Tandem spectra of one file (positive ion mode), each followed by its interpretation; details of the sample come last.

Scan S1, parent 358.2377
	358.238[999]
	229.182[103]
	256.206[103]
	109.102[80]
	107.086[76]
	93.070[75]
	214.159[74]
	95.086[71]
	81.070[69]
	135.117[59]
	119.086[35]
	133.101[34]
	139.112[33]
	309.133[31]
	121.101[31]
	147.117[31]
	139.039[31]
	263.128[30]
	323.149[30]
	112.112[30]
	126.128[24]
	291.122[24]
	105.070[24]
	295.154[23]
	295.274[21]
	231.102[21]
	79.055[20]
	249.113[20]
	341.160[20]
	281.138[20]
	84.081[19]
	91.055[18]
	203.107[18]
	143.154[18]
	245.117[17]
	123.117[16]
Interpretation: Ion formula C22H32NO3+; adduct and structure open. (p = 0.91). RT = 7.0 min.
Possible structures for C22H31NO3 [M+H]+ (probability): CC1(O)CCC2C3CCC45OC4(C)C(=O)C(C#N)CC5(C)C3CCC21C, p=0.09; CC12CCC3(CC1=CCC1C2CCC2(C)C1CCC2(O)C#N)OCCO3, p=0.03; not listed, p=0.88
Fragment ions: 358.238 C22H32NO3+ precursor; 256.206 C18H26N+; 245.117 C15H17O3+; 231.102 C14H15O3+; 229.182 C16H23N+•; 214.159 C15H20N+; 203.107 C13H15O2+; 147.117 C11H15+; 139.112 C9H15O+; 139.039 C7H7O3+; 135.117 C10H15+; 133.101 C10H13+; 126.128 C8H16N+; 123.117 C9H15+; 121.101 C9H13+; 119.086 C9H11+; 112.112 C7H14N+; 109.102 C8H13+; 107.086 C8H11+; 105.070 C8H9+; 95.086 C7H11+; 93.070 C7H9+; 91.055 C7H7+; 84.081 C5H10N+; 81.070 C6H9+; 79.055 C6H7+

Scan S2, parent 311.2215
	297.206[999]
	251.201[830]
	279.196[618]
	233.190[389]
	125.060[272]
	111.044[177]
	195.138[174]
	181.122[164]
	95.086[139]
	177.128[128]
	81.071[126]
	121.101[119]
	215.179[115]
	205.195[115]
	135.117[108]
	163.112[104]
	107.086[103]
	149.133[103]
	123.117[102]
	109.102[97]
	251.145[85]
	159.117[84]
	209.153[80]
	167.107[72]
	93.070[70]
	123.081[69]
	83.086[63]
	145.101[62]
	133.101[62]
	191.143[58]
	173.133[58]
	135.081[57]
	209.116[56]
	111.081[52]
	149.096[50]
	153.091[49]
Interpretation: Ion formula C18H31O4+; adduct and structure open. (p = 0.99). RT = 10.4 min.
Fragment ions: 297.206 C17H29O4+ (CH2 lost); 279.196 C17H27O3+ (CH4O lost); 251.201 C16H27O2+ (C2H4O2 lost); 233.190 C16H25O+ (C2H6O3 lost); 215.179 C16H23+ (C2H8O4 lost); 205.195 C15H25+; 195.138 C12H19O2+; 191.143 C13H19O+; 181.122 C11H17O2+; 177.128 C12H17O+; 167.107 C10H15O2+; 163.112 C11H15O+; 159.117 C12H15+; 153.091 C9H13O2+; 149.133 C11H17+; 149.096 C10H13O+; 145.101 C11H13+; 135.117 C10H15+; 135.081 C9H11O+; 133.101 C10H13+; 125.060 C7H9O2+; 123.117 C9H15+; 123.081 C8H11O+; 121.101 C9H13+; 111.081 C7H11O+; 111.044 C6H7O2+; 109.102 C8H13+; 107.086 C8H11+; 95.086 C7H11+; 93.070 C7H9+; 83.086 C6H11+; 81.071 C6H9+

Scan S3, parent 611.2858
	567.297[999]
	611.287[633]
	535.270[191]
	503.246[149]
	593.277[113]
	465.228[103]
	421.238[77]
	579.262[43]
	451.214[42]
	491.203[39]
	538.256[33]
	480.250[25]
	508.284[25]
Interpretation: Likely formula C35H38N4O6 ([M+H]+, ion C35H39N4O6+). Class: Tetrapyrroles and derivatives. (p = 0.98). RT = 11.3 min.
Possible structures for C35H38N4O6 [M+H]+ (probability): CCC1c2cc3[nH]c4c(c3C)C(=O)C(C(=O)O)c4c3nc(cc4[nH]c(cc(n2)C1C)c(C(C)=O)c4C)C(C)C3CCC(=O)OC, p=0.19; CCC1c2cc3[nH]c4c(c3C)C(=O)C(C(=O)OC)c4c3nc(cc4[nH]c(cc(n2)C1C)c(C(C)=O)c4C)C(C)C3CCC(=O)O, p=0.04; not listed, p=0.77
Fragment ions: 611.287 C35H39N4O6+ precursor; 593.277 C35H37N4O5+ (H2O lost); 579.262 C34H35N4O5+ (CH4O lost); 567.297 C34H39N4O4+ (CO2 lost); 535.270 C33H35N4O3+ (C2H4O3 lost); 421.238 C27H33O4+

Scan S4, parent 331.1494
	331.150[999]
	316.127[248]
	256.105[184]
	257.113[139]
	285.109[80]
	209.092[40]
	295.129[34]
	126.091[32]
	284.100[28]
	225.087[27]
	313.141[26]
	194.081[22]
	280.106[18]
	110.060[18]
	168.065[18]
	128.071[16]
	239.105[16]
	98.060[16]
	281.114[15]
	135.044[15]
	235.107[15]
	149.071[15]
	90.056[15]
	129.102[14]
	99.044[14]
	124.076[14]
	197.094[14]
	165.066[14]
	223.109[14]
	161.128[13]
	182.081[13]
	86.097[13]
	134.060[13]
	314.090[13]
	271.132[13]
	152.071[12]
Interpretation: Likely formula C14H22N2O7 ([M+H]+, ion C14H23N2O7+). Class: Carboxylic acids and derivatives. (p = 0.96). RT = 1.1 min.
Fragment ions: 331.150 C14H23N2O7+ precursor; 316.127 C13H20N2O7+•; 313.141 C14H21N2O6+ (H2O lost); 295.129 C14H19N2O5+ (2 H2O lost); 285.109 C12H17N2O6+ (C2H6O lost); 281.114 C13H17N2O5+ (CH6O2 lost); 257.113 C11H17N2O5+ (C3H6O2 lost); 256.105 C11H16N2O5+•; 235.107 C12H15N2O3+ (C2H8O4 lost); 225.087 C10H13N2O4+; 209.092 C10H13N2O3+; 194.081 C10H12NO3+; 182.081 C9H12NO3+; 168.065 C8H10NO3+; 165.066 C8H9N2O2+; 161.128 C7H17N2O2+; 152.071 C8H10NO2+; 149.071 C8H9N2O+; 135.044 C8H7O2+; 134.060 C8H8NO+; 129.102 C6H13N2O+; 128.071 C6H10NO2+; 126.091 C7H12NO+; 124.076 C7H10NO+; 110.060 C6H8NO+; 99.044 C5H7O2+; 98.060 C5H8NO+; 90.056 C3H8NO2+; 86.097 C5H12N+

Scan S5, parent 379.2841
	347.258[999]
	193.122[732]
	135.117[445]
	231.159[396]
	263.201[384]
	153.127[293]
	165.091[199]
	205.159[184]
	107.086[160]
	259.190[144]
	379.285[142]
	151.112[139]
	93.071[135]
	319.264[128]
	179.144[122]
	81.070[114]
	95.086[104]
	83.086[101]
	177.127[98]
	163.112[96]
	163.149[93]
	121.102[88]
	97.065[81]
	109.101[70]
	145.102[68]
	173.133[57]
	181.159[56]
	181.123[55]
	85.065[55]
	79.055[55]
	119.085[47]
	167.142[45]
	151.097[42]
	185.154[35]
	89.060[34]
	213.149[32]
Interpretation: Ion formula C23H39O4+; adduct and structure open. (p = 0.97). RT = 11.5 min.
Fragment ions: 379.285 C23H39O4+ precursor; 347.258 C22H35O3+ (CH4O lost); 319.264 C21H35O2+ (C2H4O2 lost); 263.201 C17H27O2+; 231.159 C12H23O4+; 205.159 C14H21O+; 193.122 C12H17O2+; 181.159 C12H21O+; 181.123 C11H17O2+; 179.144 C12H19O+; 177.127 C12H17O+; 173.133 C13H17+; 165.091 C10H13O2+; 163.149 C12H19+; 163.112 C11H15O+; 153.127 C10H17O+; 151.112 C10H15O+; 151.097 C6H15O4+; 145.102 C11H13+; 135.117 C10H15+; 121.102 C9H13+; 119.085 C9H11+; 109.101 C8H13+; 107.086 C8H11+; 97.065 C6H9O+; 95.086 C7H11+; 93.071 C7H9+; 85.065 C5H9O+; 83.086 C6H11+; 81.070 C6H9+; 79.055 C6H7+

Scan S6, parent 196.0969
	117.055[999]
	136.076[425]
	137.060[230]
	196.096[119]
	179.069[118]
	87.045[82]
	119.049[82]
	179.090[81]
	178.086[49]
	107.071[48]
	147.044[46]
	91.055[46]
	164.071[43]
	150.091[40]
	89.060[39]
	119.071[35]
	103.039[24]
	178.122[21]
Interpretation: Ion formula C10H14NO3+; adduct and structure open. (p = 1.00). RT = 2.1 min.
Fragment ions: 196.096 C10H14NO3+ precursor; 178.086 C10H12NO2+ (H2O lost); 164.071 C9H10NO2+ (CH4O lost); 150.091 C9H12NO+ (CH2O2 lost); 147.044 C9H7O2+ (CH7NO lost); 137.060 C8H9O2+ (C2H5NO lost); 136.076 C8H10NO+ (C2H4O2 lost); 119.049 C8H7O+ (C2H7NO2 lost); 117.055 C5H9O3+ (C5H5N lost); 107.071 C4H11O3+ (C6H3N lost); 91.055 C7H7+; 87.045 C4H7O2+

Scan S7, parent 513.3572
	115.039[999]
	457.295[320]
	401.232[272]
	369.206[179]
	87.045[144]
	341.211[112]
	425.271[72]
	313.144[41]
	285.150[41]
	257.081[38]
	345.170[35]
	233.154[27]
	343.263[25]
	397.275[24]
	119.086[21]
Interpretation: Ion formula C32H49O5+; adduct and structure open. (p = 0.96). RT = 11.3 min.
Fragment ions: 457.295 C28H41O5+ (C4H8 lost); 425.271 C27H37O4+ (C5H12O lost); 401.232 C24H33O5+; 369.206 C23H29O4+; 341.211 C22H29O3+; 313.144 C19H21O4+; 285.150 C18H21O3+; 115.039 C5H7O3+; 87.045 C4H7O2+

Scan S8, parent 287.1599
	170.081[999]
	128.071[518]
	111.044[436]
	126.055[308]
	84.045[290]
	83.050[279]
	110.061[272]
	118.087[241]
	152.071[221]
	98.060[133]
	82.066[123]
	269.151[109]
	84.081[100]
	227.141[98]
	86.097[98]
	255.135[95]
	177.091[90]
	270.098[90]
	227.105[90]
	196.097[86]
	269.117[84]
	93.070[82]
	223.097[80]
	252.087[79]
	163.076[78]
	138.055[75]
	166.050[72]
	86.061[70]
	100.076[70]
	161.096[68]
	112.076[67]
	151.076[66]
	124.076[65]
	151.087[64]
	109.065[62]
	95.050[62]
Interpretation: Ion formula C13H23N2O5+; adduct and structure open. (p = 0.98). RT = 2.2 min.
Fragment ions: 269.151 C13H21N2O4+ (H2O lost); 255.135 C12H19N2O4+ (CH4O lost); 227.141 C11H19N2O3+ (C2H4O2 lost); 223.097 C12H15O4+ (CH8N2O lost); 196.097 C10H14NO3+ (C3H9NO2 lost); 177.091 C11H13O2+; 170.081 C8H12NO3+; 163.076 C10H11O2+; 161.096 C11H13O+; 152.071 C8H10NO2+; 151.087 C8H11N2O+; 151.076 C9H11O2+; 138.055 C7H8NO2+; 128.071 C6H10NO2+; 126.055 C6H8NO2+; 124.076 C7H10NO+; 118.087 C5H12NO2+; 112.076 C6H10NO+; 111.044 C6H7O2+; 110.061 C6H8NO+; 109.065 C7H9O+; 100.076 C5H10NO+; 98.060 C5H8NO+; 95.050 C6H7O+; 93.070 C7H9+; 86.097 C5H12N+; 86.061 C4H8NO+; 84.081 C5H10N+; 84.045 C4H6NO+; 83.050 C5H7O+; 82.066 C5H8N+

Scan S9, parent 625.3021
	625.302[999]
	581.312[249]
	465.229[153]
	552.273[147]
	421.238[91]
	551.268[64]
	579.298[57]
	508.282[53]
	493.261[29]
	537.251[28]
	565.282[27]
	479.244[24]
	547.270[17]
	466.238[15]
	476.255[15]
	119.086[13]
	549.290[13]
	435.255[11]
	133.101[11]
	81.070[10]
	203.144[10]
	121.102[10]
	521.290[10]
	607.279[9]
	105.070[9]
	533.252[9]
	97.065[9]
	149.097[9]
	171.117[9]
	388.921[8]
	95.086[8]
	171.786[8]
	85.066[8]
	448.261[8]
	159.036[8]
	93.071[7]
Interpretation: Likely formula C36H40N4O6 ([M+H]+, ion C36H41N4O6+). Class: Tetrapyrroles and derivatives. (p = 0.96). RT = 10.9 min.
Possible structures for C36H40N4O6 [M+H]+ (probability): C=Cc1c(C)c2cc3nc(c(CC(=O)OC)c4nc(cc5[nH]c(cc1[nH]2)c(C)c5CC)C(C)=C4C(=O)O)C(CCC(=O)OC)C3C, p=0.22; not listed, p=0.78
Fragment ions: 625.302 C36H41N4O6+ precursor; 581.312 C35H41N4O4+ (CO2 lost); 579.298 C35H39N4O4+ (CH2O2 lost); 565.282 C34H37N4O4+ (C2H4O2 lost); 552.273 C33H36N4O4+•; 547.270 C34H35N4O3+ (C2H6O3 lost); 537.251 C32H33N4O4+ (C4H8O2 lost); 493.261 C31H33N4O2+; 479.244 C29H35O6+; 476.255 C28H34N3O4+; 421.238 C27H33O4+; 203.144 C14H19O+; 133.101 C10H13+; 121.102 C9H13+; 119.086 C9H11+; 81.070 C6H9+

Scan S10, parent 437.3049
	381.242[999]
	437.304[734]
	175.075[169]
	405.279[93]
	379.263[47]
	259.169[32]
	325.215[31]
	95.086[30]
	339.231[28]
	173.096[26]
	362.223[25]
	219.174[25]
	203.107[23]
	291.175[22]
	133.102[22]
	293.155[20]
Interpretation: Ion formula C29H41O3+; adduct and structure open. (p = 1.00). RT = 11.5 min.
Fragment ions: 437.304 C29H41O3+ precursor; 405.279 C28H37O2+ (CH4O lost); 381.242 C25H33O3+ (C4H8 lost); 379.263 C26H35O2+ (C3H6O lost); 175.075 C11H11O2+

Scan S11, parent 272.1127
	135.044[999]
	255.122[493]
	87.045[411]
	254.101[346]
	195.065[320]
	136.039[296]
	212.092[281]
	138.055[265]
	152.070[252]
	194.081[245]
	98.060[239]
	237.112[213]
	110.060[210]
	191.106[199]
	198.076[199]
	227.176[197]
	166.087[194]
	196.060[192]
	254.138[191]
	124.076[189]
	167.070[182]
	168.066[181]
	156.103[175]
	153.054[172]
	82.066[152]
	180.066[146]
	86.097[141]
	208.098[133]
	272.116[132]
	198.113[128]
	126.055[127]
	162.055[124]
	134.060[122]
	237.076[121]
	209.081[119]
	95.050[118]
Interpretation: Ion formula C12H18NO6+; adduct and structure open. (p = 1.00). RT = 2.3 min.
Fragment ions: 272.116 C12H18NO6+ precursor; 237.076 C12H13O5+ (H2O + NH3 lost); 212.092 C10H14NO4+ (C2H4O2 lost); 209.081 C11H13O4+ (CH5NO2 lost); 208.098 C11H14NO3+ (CH2O2 + H2O lost); 198.113 C10H16NO3+ (C2H2O3 lost); 198.076 C9H12NO4+ (C3H6O2 lost); 194.081 C10H12NO3+ (C2H6O3 lost); 180.066 C9H10NO3+ (C3H8O3 lost); 168.066 C8H10NO3+; 167.070 C9H11O3+; 166.087 C9H12NO2+; 162.055 C9H8NO2+; 156.103 C8H14NO2+; 153.054 C8H9O3+; 152.070 C8H10NO2+; 138.055 C7H8NO2+; 136.039 C7H6NO2+; 135.044 C8H7O2+; 134.060 C8H8NO+; 126.055 C6H8NO2+; 124.076 C7H10NO+; 110.060 C6H8NO+; 98.060 C5H8NO+; 95.050 C6H7O+; 87.045 C4H7O2+; 86.097 C5H12N+; 82.066 C5H8N+

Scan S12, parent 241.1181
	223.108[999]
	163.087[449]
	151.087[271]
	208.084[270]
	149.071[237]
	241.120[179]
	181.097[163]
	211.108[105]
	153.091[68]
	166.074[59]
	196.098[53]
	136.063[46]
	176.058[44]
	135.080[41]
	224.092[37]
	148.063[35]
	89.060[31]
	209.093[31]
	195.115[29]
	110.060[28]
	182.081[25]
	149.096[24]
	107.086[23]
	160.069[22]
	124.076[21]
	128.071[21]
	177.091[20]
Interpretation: Likely formula C11H16N2O4 ([M+H]+, ion C11H17N2O4+). Class: Benzene and substituted derivatives. (p = 0.97). RT = 2.3 min.
Fragment ions: 241.120 C11H17N2O4+ precursor; 223.108 C11H15N2O3+ (H2O lost); 211.108 C10H15N2O3+ (CH2O lost); 208.084 C10H12N2O3+•; 196.098 C10H14NO3+ (CH3NO lost); 181.097 C9H13N2O2+ (C2H4O2 lost); 163.087 C9H11N2O+ (C2H6O3 lost); 151.087 C8H11N2O+ (C3H6O3 lost); 149.071 C8H9N2O+ (C3H8O3 lost); 135.080 C9H11O+

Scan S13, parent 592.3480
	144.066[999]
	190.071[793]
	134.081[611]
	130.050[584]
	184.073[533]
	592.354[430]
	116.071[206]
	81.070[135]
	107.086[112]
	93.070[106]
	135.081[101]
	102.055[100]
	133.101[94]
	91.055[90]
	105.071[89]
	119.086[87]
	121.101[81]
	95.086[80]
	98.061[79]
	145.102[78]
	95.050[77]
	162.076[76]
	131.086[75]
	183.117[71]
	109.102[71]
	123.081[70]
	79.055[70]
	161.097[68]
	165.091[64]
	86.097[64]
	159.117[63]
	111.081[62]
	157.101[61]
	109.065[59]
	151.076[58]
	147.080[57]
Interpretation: Precursor ion composition C32H50NO9+; no structure assigned. RT = 10.0 min.
Fragment ions: 592.354 C32H50NO9+ precursor; 190.071 C7H12NO5+; 184.073 C9H12O4+•; 183.117 C14H15+; 165.091 C10H13O2+; 162.076 C6H12NO4+; 161.097 C11H13O+; 159.117 C12H15+; 157.101 C12H13+; 151.076 C9H11O2+; 147.080 C10H11O+; 145.102 C11H13+; 144.066 C6H10NO3+; 135.081 C9H11O+; 134.081 C5H12NO3+; 133.101 C10H13+; 131.086 C10H11+; 130.050 C5H8NO3+; 123.081 C8H11O+; 121.101 C9H13+; 119.086 C9H11+; 116.071 C5H10NO2+; 111.081 C7H11O+; 109.102 C8H13+; 109.065 C7H9O+; 107.086 C8H11+; 105.071 C8H9+; 102.055 C4H8NO2+; 98.061 C5H8NO+; 95.086 C7H11+; 95.050 C6H7O+; 93.070 C7H9+; 91.055 C7H7+; 86.097 C5H12N+; 81.070 C6H9+; 79.055 C6H7+

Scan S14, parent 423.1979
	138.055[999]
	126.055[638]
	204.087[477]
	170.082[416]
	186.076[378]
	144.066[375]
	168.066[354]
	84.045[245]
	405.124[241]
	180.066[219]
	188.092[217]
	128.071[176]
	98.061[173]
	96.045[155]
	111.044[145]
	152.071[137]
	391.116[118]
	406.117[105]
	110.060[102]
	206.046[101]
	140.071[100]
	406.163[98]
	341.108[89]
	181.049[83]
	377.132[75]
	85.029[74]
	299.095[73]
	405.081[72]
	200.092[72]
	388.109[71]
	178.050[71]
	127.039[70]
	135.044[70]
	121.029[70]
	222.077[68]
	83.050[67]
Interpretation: Likely formula C17H30N2O10 ([M+H]+, ion C17H31N2O10+). Class: Organooxygen compounds. (p = 0.95). RT = 1.9 min.
Fragment ions: 222.077 C11H12NO4+; 206.046 C10H8NO4+; 204.087 C8H14NO5+; 200.092 C9H14NO4+; 188.092 C8H14NO4+; 186.076 C8H12NO4+; 181.049 C9H9O4+; 180.066 C9H10NO3+; 178.050 C9H8NO3+; 170.082 C8H12NO3+; 168.066 C8H10NO3+; 152.071 C8H10NO2+; 144.066 C6H10NO3+; 140.071 C7H10NO2+; 138.055 C7H8NO2+; 135.044 C8H7O2+; 128.071 C6H10NO2+; 127.039 C6H7O3+; 126.055 C6H8NO2+; 121.029 C7H5O2+; 111.044 C6H7O2+; 110.060 C6H8NO+; 98.061 C5H8NO+; 96.045 C5H6NO+; 85.029 C4H5O2+; 84.045 C4H6NO+; 83.050 C5H7O+

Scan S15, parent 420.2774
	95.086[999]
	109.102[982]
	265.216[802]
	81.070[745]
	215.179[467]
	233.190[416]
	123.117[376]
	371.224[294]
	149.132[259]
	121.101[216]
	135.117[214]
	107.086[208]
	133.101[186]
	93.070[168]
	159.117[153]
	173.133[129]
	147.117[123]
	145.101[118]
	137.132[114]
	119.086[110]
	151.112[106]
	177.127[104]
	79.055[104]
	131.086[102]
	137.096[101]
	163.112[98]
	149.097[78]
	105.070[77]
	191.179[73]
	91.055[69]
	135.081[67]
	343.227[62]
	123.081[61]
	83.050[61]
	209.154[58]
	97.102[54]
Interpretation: Likely formula C21H38O5S ([M+NH4]+, ion C21H42NO5S+). (p = 0.90). RT = 10.9 min.
Fragment ions: 265.216 C17H29O2+; 215.179 C16H23+; 209.154 C13H21O2+; 191.179 C14H23+; 177.127 C12H17O+; 173.133 C13H17+; 163.112 C11H15O+; 159.117 C12H15+; 151.112 C10H15O+; 149.132 C11H17+; 149.097 C10H13O+; 147.117 C11H15+; 145.101 C11H13+; 137.132 C10H17+; 137.096 C9H13O+; 135.117 C10H15+; 135.081 C9H11O+; 133.101 C10H13+; 131.086 C10H11+; 123.117 C9H15+; 123.081 C8H11O+; 121.101 C9H13+; 119.086 C9H11+; 109.102 C8H13+; 107.086 C8H11+; 105.070 C8H9+; 97.102 C7H13+; 95.086 C7H11+; 93.070 C7H9+; 91.055 C7H7+; 83.050 C5H7O+; 81.070 C6H9+; 79.055 C6H7+

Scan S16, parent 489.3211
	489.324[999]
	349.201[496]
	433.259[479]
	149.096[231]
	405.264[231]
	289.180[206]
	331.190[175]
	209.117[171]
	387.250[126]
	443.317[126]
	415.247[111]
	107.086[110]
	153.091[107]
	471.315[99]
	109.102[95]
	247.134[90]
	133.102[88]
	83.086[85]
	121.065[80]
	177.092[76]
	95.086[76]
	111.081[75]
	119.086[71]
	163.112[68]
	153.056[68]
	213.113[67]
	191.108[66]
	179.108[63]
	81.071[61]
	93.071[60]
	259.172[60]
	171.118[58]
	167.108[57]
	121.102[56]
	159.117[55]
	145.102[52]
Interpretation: Ion formula C29H45O6+; adduct and structure open. (p = 1.00). RT = 10.8 min.
Fragment ions: 489.324 C29H45O6+ precursor; 443.317 C28H43O4+ (CH2O2 lost); 433.259 C25H37O6+ (C4H8 lost); 405.264 C24H37O5+ (C5H8O lost); 349.201 C20H29O5+; 331.190 C20H27O4+; 289.180 C18H25O3+; 247.134 C15H19O3+; 213.113 C11H17O4+; 191.108 C12H15O2+; 179.108 C11H15O2+; 177.092 C11H13O2+; 171.118 C13H15+; 167.108 C10H15O2+; 163.112 C11H15O+; 159.117 C12H15+; 153.091 C9H13O2+; 153.056 C8H9O3+; 149.096 C10H13O+; 145.102 C11H13+; 133.102 C10H13+; 121.102 C9H13+; 121.065 C8H9O+; 119.086 C9H11+; 111.081 C7H11O+; 109.102 C8H13+; 107.086 C8H11+; 95.086 C7H11+; 93.071 C7H9+; 83.086 C6H11+; 81.071 C6H9+

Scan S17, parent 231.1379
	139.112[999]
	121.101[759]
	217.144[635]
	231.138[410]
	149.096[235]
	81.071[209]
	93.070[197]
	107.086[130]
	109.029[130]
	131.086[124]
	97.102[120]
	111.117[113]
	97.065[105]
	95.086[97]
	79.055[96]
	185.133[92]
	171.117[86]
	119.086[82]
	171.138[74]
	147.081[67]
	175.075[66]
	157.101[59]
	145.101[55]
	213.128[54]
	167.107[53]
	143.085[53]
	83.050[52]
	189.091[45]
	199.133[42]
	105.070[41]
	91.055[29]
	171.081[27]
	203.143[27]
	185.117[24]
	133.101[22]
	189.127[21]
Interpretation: Ion formula C15H19O2+; adduct and structure open. (p = 1.00). RT = 9.8 min.
Fragment ions: 231.138 C15H19O2+ precursor; 213.128 C15H17O+ (H2O lost); 189.091 C12H13O2+ (C3H6 lost); 185.133 C14H17+ (CH2O2 lost); 175.075 C11H11O2+ (C4H8 lost); 171.117 C13H15+ (C2H4O2 lost); 167.107 C10H15O2+ (C5H4 lost); 157.101 C12H13+ (C3H6O2 lost); 149.096 C10H13O+ (C5H6O lost); 147.081 C10H11O+ (C5H8O lost); 145.101 C11H13+ (C4H6O2 lost); 143.085 C11H11+ (C4H8O2 lost); 139.112 C9H15O+ (C6H4O lost); 131.086 C10H11+; 121.101 C9H13+; 119.086 C9H11+; 111.117 C8H15+; 109.029 C6H5O2+; 107.086 C8H11+; 105.070 C8H9+; 97.102 C7H13+; 97.065 C6H9O+; 95.086 C7H11+; 93.070 C7H9+; 83.050 C5H7O+; 81.071 C6H9+; 79.055 C6H7+

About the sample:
Source given for the study: environmental samples
MS platform: Q Exactive
Preparation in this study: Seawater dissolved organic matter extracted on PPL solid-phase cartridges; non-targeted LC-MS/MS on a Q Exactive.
Extract: PPL solid-phase extraction
Material: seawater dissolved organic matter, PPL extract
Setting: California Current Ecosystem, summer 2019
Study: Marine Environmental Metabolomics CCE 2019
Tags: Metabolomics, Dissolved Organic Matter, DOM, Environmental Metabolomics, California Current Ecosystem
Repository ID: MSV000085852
